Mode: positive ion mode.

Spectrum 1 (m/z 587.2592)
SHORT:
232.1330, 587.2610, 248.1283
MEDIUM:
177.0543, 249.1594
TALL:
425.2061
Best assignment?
Likely formula C30H38N2O10 ([M+H]+, ion C30H39N2O10+). Estimated probability 0.95. tR 121 s.
Fragment ions: m/z 177.0543 C10H9O3+; m/z 249.1594 C14H21N2O2+; m/z 425.2061 C24H29N2O5+; m/z 587.2610 C30H39N2O10+ precursor

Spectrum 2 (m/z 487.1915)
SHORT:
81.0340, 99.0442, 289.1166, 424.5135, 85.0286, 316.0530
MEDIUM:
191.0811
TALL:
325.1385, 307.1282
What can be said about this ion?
Composition C21H31N2O11+; not identified further. Estimated probability 0.94. tR 193 s.
Fragment ions: m/z 81.0340 C5H5O+; m/z 191.0811 C10H11N2O2+; m/z 307.1282 C15H19N2O5+; m/z 325.1385 C15H21N2O6+

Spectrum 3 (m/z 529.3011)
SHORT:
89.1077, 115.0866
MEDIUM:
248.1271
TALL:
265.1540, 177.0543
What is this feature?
Composition C28H41N4O6+; not identified further. Likely class: Cinnamic acids and derivatives. Estimated probability 0.99. tR 203 s.
Fragment ions: m/z 177.0543 C10H9O3+; m/z 265.1540 C14H21N2O3+

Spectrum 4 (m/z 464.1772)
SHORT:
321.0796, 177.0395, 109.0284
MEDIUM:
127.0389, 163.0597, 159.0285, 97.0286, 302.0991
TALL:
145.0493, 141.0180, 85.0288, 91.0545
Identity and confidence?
Likely formula C19H26O12 ([M+NH4]+, ion C19H30NO12+). Likely class: Organooxygen compounds. Estimated probability 1.00. tR 207 s.
Fragment ions: m/z 85.0288 C4H5O2+; m/z 91.0545 C7H7+; m/z 97.0286 C5H5O2+; m/z 127.0389 C6H7O3+; m/z 141.0180 C6H5O4+; m/z 145.0493 C6H9O4+; m/z 159.0285 C6H7O5+; m/z 163.0597 C6H11O5+; m/z 177.0395 C6H9O6+; m/z 302.0991 C13H18O8+•

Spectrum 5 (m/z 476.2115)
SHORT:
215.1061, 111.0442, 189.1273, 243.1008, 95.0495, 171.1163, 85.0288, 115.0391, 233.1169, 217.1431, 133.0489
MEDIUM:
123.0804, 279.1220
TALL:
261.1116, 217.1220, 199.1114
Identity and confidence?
Likely formula C21H30O11 ([M+NH4]+, ion C21H34NO11+). Likely class: Prenol lipids. Estimated probability 0.99. tR 208 s.
Chance of each structure for C21H30O11 [M+NH4]+: 0.15 CC(C=CC1(O)C2(C)CC(OC3OC(CO)C(O)C(O)C3O)CC1(C)C(=O)O2)=CC(=O)O; 0.10 CC(C=CC1(O)C2(C)CC(OCC3OC(O)C(O)C(O)C3O)CC1(C)C(=O)O2)=CC(=O)O; 0.06 CC1C(OC2OC(CO)C(O)C(O)C2O)CCC2(C)C(O)c3ccoc3C(O)(C(=O)O)C12; 0.69 other
Fragment ions: m/z 111.0442 C6H7O2+; m/z 123.0804 C8H11O+; m/z 189.1273 C13H17O+; m/z 199.1114 C14H15O+; m/z 215.1061 C14H15O2+; m/z 217.1220 C14H17O2+; m/z 243.1008 C15H15O3+; m/z 261.1116 C15H17O4+; m/z 279.1220 C15H19O5+

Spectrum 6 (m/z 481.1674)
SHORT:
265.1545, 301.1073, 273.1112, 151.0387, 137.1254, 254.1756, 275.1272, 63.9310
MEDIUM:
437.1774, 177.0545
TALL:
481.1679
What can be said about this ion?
Likely formula C21H30O11 ([M+Na]+, ion C21H30NaO11+). This ion alone may not settle the call. Estimated probability 0.93. tR 209 s.
Fragment ions: m/z 151.0387 C8H7O3+; m/z 177.0545 C10H9O3+; m/z 275.1272 C16H19O4+; m/z 437.1774 C20H30NaO9+ loss of CO2; m/z 481.1679 C21H30NaO11+ precursor

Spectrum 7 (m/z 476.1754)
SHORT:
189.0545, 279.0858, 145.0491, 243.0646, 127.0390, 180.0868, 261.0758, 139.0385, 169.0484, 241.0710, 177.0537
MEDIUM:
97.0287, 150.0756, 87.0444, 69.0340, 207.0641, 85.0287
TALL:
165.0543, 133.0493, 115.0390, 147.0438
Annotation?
Composition C20H30NO12+; not identified further. Estimated probability 1.00. tR 222 s.
Fragment ions: m/z 69.0340 C4H5O+; m/z 85.0287 C4H5O2+; m/z 87.0444 C4H7O2+; m/z 97.0287 C5H5O2+; m/z 115.0390 C5H7O3+; m/z 127.0390 C6H7O3+; m/z 133.0493 C5H9O4+; m/z 145.0491 C6H9O4+; m/z 147.0438 C9H7O2+; m/z 150.0756 C5H12NO4+; m/z 165.0543 C9H9O3+; m/z 180.0868 C6H14NO5+; m/z 189.0545 C11H9O3+; m/z 243.0646 C14H11O4+; m/z 279.0858 C14H15O6+

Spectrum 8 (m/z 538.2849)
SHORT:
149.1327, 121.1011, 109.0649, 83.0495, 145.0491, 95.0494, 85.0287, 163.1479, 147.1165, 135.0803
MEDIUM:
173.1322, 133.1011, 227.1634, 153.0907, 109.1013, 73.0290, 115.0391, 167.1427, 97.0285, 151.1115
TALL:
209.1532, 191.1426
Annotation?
Likely formula C24H40O12 ([M+NH4]+, ion C24H44NO12+). Estimated probability 0.99. tR 229 s.
Fragment ions: m/z 73.0290 C3H5O2+; m/z 83.0495 C5H7O+; m/z 85.0287 C4H5O2+; m/z 95.0494 C6H7O+; m/z 97.0285 C5H5O2+; m/z 109.0649 C7H9O+; m/z 109.1013 C8H13+; m/z 115.0391 C5H7O3+; m/z 121.1011 C9H13+; m/z 133.1011 C10H13+; m/z 135.0803 C9H11O+; m/z 145.0491 C6H9O4+; m/z 147.1165 C11H15+; m/z 149.1327 C11H17+; m/z 151.1115 C10H15O+; m/z 153.0907 C9H13O2+; m/z 163.1479 C12H19+; m/z 167.1427 C11H19O+; m/z 173.1322 C13H17+; m/z 191.1426 C13H19O+; m/z 209.1532 C13H21O2+; m/z 227.1634 C13H23O3+

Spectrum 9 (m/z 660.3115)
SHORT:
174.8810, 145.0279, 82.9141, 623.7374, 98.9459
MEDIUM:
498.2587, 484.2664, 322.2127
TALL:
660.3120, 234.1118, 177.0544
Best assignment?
Likely formula C33H45N3O11 ([M+H]+, ion C33H46N3O11+). Likely class: Organooxygen compounds. Estimated probability 0.99. tR 229 s.
Chance of each structure for C33H45N3O11 [M+H]+: 0.09 COc1cc(C=CC(=O)NCCCNCCCCNC(=O)C=Cc2ccc(OC3OC(CO)C(O)C(O)C3O)c(OC)c2)ccc1O (in silico); 0.07 COc1cc(C=CC(=O)NCCCCNCCCNC(=O)C=Cc2ccc(OC3OC(CO)C(O)C(O)C3O)c(OC)c2)ccc1O (in silico); 0.84 other
Fragment ions: m/z 145.0279 C9H5O2+; m/z 177.0544 C10H9O3+; m/z 234.1118 C13H16NO3+; m/z 322.2127 C17H28N3O3+; m/z 484.2664 C23H38N3O8+; m/z 498.2587 C27H36N3O6+; m/z 660.3120 C33H46N3O11+ precursor

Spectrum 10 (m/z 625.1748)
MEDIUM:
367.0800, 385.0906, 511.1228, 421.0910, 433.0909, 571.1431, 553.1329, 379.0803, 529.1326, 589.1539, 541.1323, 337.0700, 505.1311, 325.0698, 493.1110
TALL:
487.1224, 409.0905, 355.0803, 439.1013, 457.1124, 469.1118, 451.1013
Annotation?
Composition C28H33O16+; not identified further. Estimated probability 1.00. tR 231 s.
Fragment ions: m/z 325.0698 C18H13O6+; m/z 337.0700 C19H13O6+; m/z 355.0803 C19H15O7+; m/z 367.0800 C20H15O7+; m/z 385.0906 C20H17O8+; m/z 457.1124 C23H21O10+; m/z 487.1224 C24H23O11+; m/z 493.1110 C26H21O10+; m/z 511.1228 C26H23O11+; m/z 529.1326 C26H25O12+ loss of C2H8O4; m/z 541.1323 C27H25O12+ loss of CH8O4; m/z 553.1329 C28H25O12+ loss of H8O4; m/z 571.1431 C28H27O13+ loss of 3 H2O; m/z 589.1539 C28H29O14+ loss of 2 H2O

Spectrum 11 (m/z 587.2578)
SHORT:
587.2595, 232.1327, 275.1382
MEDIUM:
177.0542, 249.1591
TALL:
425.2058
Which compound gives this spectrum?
Likely formula C30H38N2O10 ([M+H]+, ion C30H39N2O10+). Estimated probability 0.95. tR 232 s.
Fragment ions: m/z 177.0542 C10H9O3+; m/z 249.1591 C14H21N2O2+; m/z 425.2058 C24H29N2O5+; m/z 587.2595 C30H39N2O10+ precursor

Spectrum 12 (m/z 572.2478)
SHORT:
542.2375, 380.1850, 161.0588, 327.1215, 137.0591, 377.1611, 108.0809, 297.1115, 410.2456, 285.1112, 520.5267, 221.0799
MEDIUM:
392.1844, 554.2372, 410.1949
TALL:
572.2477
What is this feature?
Likely formula C30H37NO10 ([M+H]+, ion C30H38NO10+). Estimated probability 0.88. tR 233 s.
Fragment ions: m/z 137.0591 C8H9O2+; m/z 327.1215 C19H19O5+; m/z 377.1611 C20H25O7+; m/z 380.1850 C23H26NO4+; m/z 392.1844 C24H26NO4+; m/z 410.1949 C24H28NO5+; m/z 542.2375 C29H36NO9+ loss of CH2O; m/z 554.2372 C30H36NO9+ loss of H2O; m/z 572.2477 C30H38NO10+ precursor

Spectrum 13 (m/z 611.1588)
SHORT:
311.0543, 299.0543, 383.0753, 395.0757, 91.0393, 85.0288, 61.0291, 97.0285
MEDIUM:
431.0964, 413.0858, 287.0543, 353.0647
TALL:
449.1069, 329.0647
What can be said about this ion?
[M+H]+ of C27H30O16; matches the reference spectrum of O=c1cc(-c2ccc(O)c(O)c2)oc2c(C3OC(CO)C(O)C(O)C3OC3OC(CO)C(O)C(O)C3O)c(O)cc(O)c12. Isomers are not excluded. Belongs to Phenylpropanoids and polyketides > Flavonoids. tR 237 s.
Fragment ions: m/z 61.0291 C2H5O2+; m/z 85.0288 C4H5O2+; m/z 91.0393 C3H7O3+; m/z 97.0285 C5H5O2+; m/z 287.0543 C15H11O6+; m/z 299.0543 C16H11O6+; m/z 311.0543 C17H11O6+; m/z 329.0647 C17H13O7+; m/z 353.0647 C19H13O7+; m/z 383.0753 C20H15O8+; m/z 413.0858 C21H17O9+; m/z 431.0964 C21H19O10+; m/z 449.1069 C21H21O11+

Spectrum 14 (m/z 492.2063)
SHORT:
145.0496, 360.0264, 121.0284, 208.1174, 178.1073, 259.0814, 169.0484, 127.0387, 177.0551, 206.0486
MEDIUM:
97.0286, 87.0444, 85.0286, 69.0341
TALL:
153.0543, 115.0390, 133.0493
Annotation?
Likely formula C21H30O12 ([M+NH4]+, ion C21H34NO12+). Estimated probability 0.99. tR 238 s.
Fragment ions: m/z 69.0341 C4H5O+; m/z 85.0286 C4H5O2+; m/z 87.0444 C4H7O2+; m/z 97.0286 C5H5O2+; m/z 115.0390 C5H7O3+; m/z 121.0284 C7H5O2+; m/z 133.0493 C5H9O4+; m/z 145.0496 C6H9O4+; m/z 153.0543 C8H9O3+; m/z 208.1174 C8H18NO5+

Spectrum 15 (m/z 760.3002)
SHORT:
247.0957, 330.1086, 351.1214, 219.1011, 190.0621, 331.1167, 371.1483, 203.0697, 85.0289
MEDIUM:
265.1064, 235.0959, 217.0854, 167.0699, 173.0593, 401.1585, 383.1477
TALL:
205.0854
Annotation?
Eleutheroside E, C34H46O18, [M+NH4]+, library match (level 2). SMILES COc1cc(C2OCC3C(c4cc(OC)c(OC5OC(CO)C(O)C(O)C5O)c(OC)c4)OCC23)cc(OC)c1OC1OC(CO)C(O)C(O)C1O Isomers are not excluded. Class: Lignans, neolignans and related compounds > Lignan glycosides. tR 238 s.
Fragment ions: m/z 167.0699 C9H11O3+; m/z 173.0593 C11H9O2+; m/z 203.0697 C12H11O3+; m/z 205.0854 C12H13O3+; m/z 217.0854 C13H13O3+; m/z 219.1011 C13H15O3+; m/z 235.0959 C13H15O4+; m/z 247.0957 C14H15O4+; m/z 265.1064 C14H17O5+; m/z 331.1167 C18H19O6+; m/z 351.1214 C21H19O5+; m/z 371.1483 C21H23O6+; m/z 383.1477 C22H23O6+; m/z 401.1585 C22H25O7+

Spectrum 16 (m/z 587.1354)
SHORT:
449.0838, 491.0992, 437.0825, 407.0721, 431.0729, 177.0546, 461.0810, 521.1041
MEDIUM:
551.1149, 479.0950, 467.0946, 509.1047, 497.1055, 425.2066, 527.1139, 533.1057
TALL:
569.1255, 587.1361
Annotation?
Formula C26H28O14, ion [M+Na]+. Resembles Schaftoside (O=c1cc(-c2ccc(O)cc2)oc2c(C3OCC(O)C(O)C3O)c(O)c(C3OC(CO)C(O)C(O)C3O)c(O)c12) but not peak for peak; possibly an isomer. The isomer Isoschaftoside (O=c1cc(-c2ccc(O)cc2)oc2c(C3OC(CO)C(O)C(O)C3O)c(O)c(C3OCC(O)C(O)C3O)c(O)c12) fits about as well. (Phenylpropanoids and polyketides > Flavonoids). tR 240 s.
Fragment ions: m/z 407.0721 C20H16NaO8+; m/z 437.0825 C21H18NaO9+; m/z 449.0838 C22H18NaO9+; m/z 467.0946 C22H20NaO10+; m/z 479.0950 C23H20NaO10+; m/z 491.0992 C26H19O10+ loss of H9NaO4; m/z 497.1055 C23H22NaO11+ loss of C3H6O3; m/z 509.1047 C24H22NaO11+ loss of C2H6O3; m/z 527.1139 C24H24NaO12+ loss of C2H4O2; m/z 569.1255 C26H26NaO13+ loss of H2O; m/z 587.1361 C26H28NaO14+ precursor

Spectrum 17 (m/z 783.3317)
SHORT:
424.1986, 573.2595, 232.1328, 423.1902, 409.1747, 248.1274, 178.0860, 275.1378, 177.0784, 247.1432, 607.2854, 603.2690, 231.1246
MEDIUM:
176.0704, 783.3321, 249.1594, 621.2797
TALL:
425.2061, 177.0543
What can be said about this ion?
Unassigned. tR 243 s.

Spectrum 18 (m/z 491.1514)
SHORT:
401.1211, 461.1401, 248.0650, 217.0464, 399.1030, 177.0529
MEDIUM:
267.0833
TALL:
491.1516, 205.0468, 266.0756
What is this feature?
Likely formula C22H28O11 ([M+Na]+, ion C22H28NaO11+). Estimated probability 0.98. tR 245 s.
Chance of each structure for C22H28O11 [M+Na]+: 0.19 COc1cc(C(=O)C(CO)Oc2c(OC)cc(C(O)C(O)CO)cc2OC)cc(OC)c1O (in silico); 0.81 other
Fragment ions: m/z 205.0468 C9H10NaO4+; m/z 266.0756 C11H15NaO6+•; m/z 267.0833 C11H16NaO6+; m/z 491.1516 C22H28NaO11+ precursor

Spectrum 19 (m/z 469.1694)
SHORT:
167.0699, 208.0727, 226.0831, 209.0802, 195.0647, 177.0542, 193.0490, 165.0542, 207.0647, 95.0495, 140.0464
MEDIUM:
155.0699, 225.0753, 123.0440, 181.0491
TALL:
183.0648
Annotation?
Composition C22H29O11+; not identified further. Estimated probability 0.98. tR 245 s.
Fragment ions: m/z 123.0440 C7H7O2+; m/z 155.0699 C8H11O3+; m/z 167.0699 C9H11O3+; m/z 177.0542 C10H9O3+; m/z 181.0491 C9H9O4+; m/z 183.0648 C9H11O4+; m/z 193.0490 C10H9O4+; m/z 195.0647 C10H11O4+; m/z 209.0802 C11H13O4+; m/z 225.0753 C11H13O5+

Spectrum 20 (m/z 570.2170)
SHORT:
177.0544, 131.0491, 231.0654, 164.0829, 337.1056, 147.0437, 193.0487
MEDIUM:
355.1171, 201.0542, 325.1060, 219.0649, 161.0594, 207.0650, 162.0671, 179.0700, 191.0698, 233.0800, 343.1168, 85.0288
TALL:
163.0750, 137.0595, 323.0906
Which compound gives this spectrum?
Likely formula C26H32O13 ([M+NH4]+, ion C26H36NO13+). Estimated probability 0.99. tR 247 s.
Fragment ions: m/z 85.0288 C4H5O2+; m/z 131.0491 C9H7O+; m/z 137.0595 C8H9O2+; m/z 147.0437 C9H7O2+; m/z 161.0594 C10H9O2+; m/z 162.0671 C10H10O2+•; m/z 163.0750 C10H11O2+; m/z 177.0544 C10H9O3+; m/z 179.0700 C10H11O3+; m/z 191.0698 C11H11O3+; m/z 201.0542 C12H9O3+; m/z 207.0650 C11H11O4+; m/z 219.0649 C12H11O4+; m/z 231.0654 C13H11O4+; m/z 233.0800 C13H13O4+; m/z 343.1168 C19H19O6+

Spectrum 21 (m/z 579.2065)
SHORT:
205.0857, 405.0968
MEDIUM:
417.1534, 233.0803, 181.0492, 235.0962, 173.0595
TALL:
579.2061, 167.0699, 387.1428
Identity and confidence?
Composition C28H35O13+; not identified further. Likely class: Lignan glycosides. Estimated probability 1.00. tR 248 s.
Fragment ions: m/z 167.0699 C9H11O3+; m/z 173.0595 C11H9O2+; m/z 181.0492 C9H9O4+; m/z 205.0857 C12H13O3+; m/z 233.0803 C13H13O4+; m/z 235.0962 C13H15O4+; m/z 387.1428 C21H23O7+; m/z 417.1534 C22H25O8+; m/z 579.2061 C28H35O13+ precursor

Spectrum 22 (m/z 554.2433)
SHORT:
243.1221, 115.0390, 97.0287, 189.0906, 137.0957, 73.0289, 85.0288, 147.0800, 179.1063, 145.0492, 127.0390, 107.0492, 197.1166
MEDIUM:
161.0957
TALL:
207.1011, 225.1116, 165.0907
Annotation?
Likely formula C23H36O14 ([M+NH4]+, ion C23H40NO14+). Estimated probability 0.99. tR 252 s.
Fragment ions: m/z 73.0289 C3H5O2+; m/z 97.0287 C5H5O2+; m/z 115.0390 C5H7O3+; m/z 137.0957 C9H13O+; m/z 161.0957 C11H13O+; m/z 165.0907 C10H13O2+; m/z 189.0906 C12H13O2+; m/z 207.1011 C12H15O3+; m/z 225.1116 C12H17O4+; m/z 243.1221 C12H19O5+

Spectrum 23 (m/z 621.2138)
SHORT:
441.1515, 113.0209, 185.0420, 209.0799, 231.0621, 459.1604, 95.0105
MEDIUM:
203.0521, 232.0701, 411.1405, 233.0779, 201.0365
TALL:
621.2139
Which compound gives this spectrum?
Likely formula C28H38O14 ([M+Na]+, ion C28H38NaO14+). Estimated probability 1.00. tR 252 s.
Chance of each structure for C28H38O14 [M+Na]+: 0.49 COc1cc(C(OC2OC(CO)C(O)C(O)C2O)C(CO)Oc2c(OC)cc(C=CCO)cc2OC)cc(OC)c1O; 0.10 COc1cc(C(O)C(COC2OC(CO)C(O)C(O)C2O)Oc2c(OC)cc(CC=CO)cc2OC)cc(OC)c1O; 0.04 COc1cc(C(O)C(COC2C(O)OC(CO)C(O)C2O)Oc2c(OC)cc(C=CCO)cc2OC)cc(OC)c1O; 0.37 other
Fragment ions: m/z 113.0209 C3H6NaO3+; m/z 185.0420 C6H10NaO5+; m/z 201.0365 C6H10NaO6+; m/z 203.0521 C6H12NaO6+; m/z 232.0701 C11H13NaO4+•; m/z 233.0779 C11H14NaO4+; m/z 411.1405 C21H24NaO7+; m/z 441.1515 C22H26NaO8+; m/z 621.2139 C28H38NaO14+ precursor

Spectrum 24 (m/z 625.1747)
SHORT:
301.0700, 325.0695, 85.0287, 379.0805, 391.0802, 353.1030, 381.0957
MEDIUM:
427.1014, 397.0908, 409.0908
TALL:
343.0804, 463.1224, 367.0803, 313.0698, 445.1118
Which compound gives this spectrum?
Composition C28H33O16+; not identified further. Likely class: Flavonoids. Estimated probability 1.00. tR 253 s.
Fragment ions: m/z 85.0287 C4H5O2+; m/z 301.0700 C16H13O6+; m/z 313.0698 C17H13O6+; m/z 325.0695 C18H13O6+; m/z 343.0804 C18H15O7+; m/z 367.0803 C20H15O7+; m/z 397.0908 C21H17O8+; m/z 427.1014 C22H19O9+; m/z 445.1118 C22H21O10+; m/z 463.1224 C22H23O11+

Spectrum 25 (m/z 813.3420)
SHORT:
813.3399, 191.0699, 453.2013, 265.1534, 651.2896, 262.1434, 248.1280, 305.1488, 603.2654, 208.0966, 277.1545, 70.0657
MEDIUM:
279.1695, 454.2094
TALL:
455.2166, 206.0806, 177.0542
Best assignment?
No annotation. tR 253 s.

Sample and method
Sample origin: Celtis occidentalis
Instrument: Orbitrap Fusion
Material: stem
Setting: botanical garden, adult live plants
Dataset: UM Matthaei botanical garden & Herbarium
